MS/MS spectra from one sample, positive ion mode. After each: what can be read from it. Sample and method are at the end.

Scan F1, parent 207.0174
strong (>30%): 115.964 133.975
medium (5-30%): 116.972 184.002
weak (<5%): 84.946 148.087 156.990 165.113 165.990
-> Unknown. RT 8.1 min.

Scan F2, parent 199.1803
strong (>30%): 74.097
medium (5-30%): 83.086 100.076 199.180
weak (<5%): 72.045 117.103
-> C11H23N2O+; most likely C11H22N2O as [M+H]+. No structure assigned. Class: Organic carbonic acids and derivatives. Estimated probability 0.96. RT 8.0 min.
Peak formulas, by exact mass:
199.180 precursor
100.076 C5H10NO+
83.086 C6H11+
74.097 C4H12N+
72.045 C3H6NO+
Structure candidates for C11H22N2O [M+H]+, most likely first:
3-cyclohexyl-1,1-diethylurea, CCN(CC)C(=O)NC1CCCCC1 (20%)
not listed (80%)

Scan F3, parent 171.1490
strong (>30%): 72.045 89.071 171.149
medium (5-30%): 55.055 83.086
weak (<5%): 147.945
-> C9H19N2O+; most likely C9H18N2O as [M+H]+. No structure assigned. Estimated probability 0.91. RT 8.1 min.
Peak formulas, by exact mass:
171.149 precursor
89.071 C3H9N2O+
83.086 C6H11+
72.045 C3H6NO+
55.055 C4H7+
Structure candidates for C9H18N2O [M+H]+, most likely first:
3-Cyclohexyl-1,1-dimethylurea, CN(C)C(=O)NC1CCCCC1 (28%)
not listed (72%)

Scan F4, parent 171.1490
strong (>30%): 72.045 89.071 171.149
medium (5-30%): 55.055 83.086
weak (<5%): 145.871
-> C9H19N2O+; most likely C9H18N2O as [M+H]+. No structure assigned. Estimated probability 0.91. RT 8.0 min.
Peak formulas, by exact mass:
171.149 precursor
89.071 C3H9N2O+
83.086 C6H11+
72.045 C3H6NO+
55.055 C4H7+
Structure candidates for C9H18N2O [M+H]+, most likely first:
3-Cyclohexyl-1,1-dimethylurea, CN(C)C(=O)NC1CCCCC1 (28%)
not listed (72%)

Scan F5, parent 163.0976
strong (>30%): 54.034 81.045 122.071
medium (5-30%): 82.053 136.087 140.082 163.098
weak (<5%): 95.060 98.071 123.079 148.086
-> Ion formula C8H11N4+; adduct and structure open. Estimated probability 1.00. RT 8.0 min.
Peak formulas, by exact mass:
163.098 precursor
136.087 C7H10N3+
122.071 C6H8N3+
98.071 C4H8N3+
81.045 C4H5N2+
54.034 C3H4N+

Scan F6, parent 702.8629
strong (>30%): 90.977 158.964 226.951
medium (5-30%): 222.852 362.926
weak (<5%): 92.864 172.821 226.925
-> No confident match or formula. RT 8.0 min.

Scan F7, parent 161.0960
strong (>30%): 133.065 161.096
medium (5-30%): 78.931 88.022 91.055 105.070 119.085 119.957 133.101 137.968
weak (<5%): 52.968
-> Ion formula C11H13O+; adduct and structure open. Estimated probability 1.00. RT 8.1 min.
Peak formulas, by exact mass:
161.096 precursor
133.101 C10H13+
133.065 C9H9O+
119.085 C9H11+
105.070 C8H9+
91.055 C7H7+
Structure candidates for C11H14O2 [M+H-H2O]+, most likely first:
Ethyl 3-phenylpropionate, CCOC(=O)CCc1ccccc1 (15%)
1-[4-(1-hydroxypropyl)phenyl]ethanone, CCC(O)c1ccc(C(C)=O)cc1 (5%)
3-(4-ethylphenyl)propanoic Acid, CCc1ccc(CCC(=O)O)cc1 (3%)
not listed (77%)

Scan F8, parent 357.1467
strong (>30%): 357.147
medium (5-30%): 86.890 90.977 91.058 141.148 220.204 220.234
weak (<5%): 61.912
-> No confident match or formula. RT 8.1 min.

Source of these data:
Acquired on: Q Exactive HF
Run details: run type: blank
Title: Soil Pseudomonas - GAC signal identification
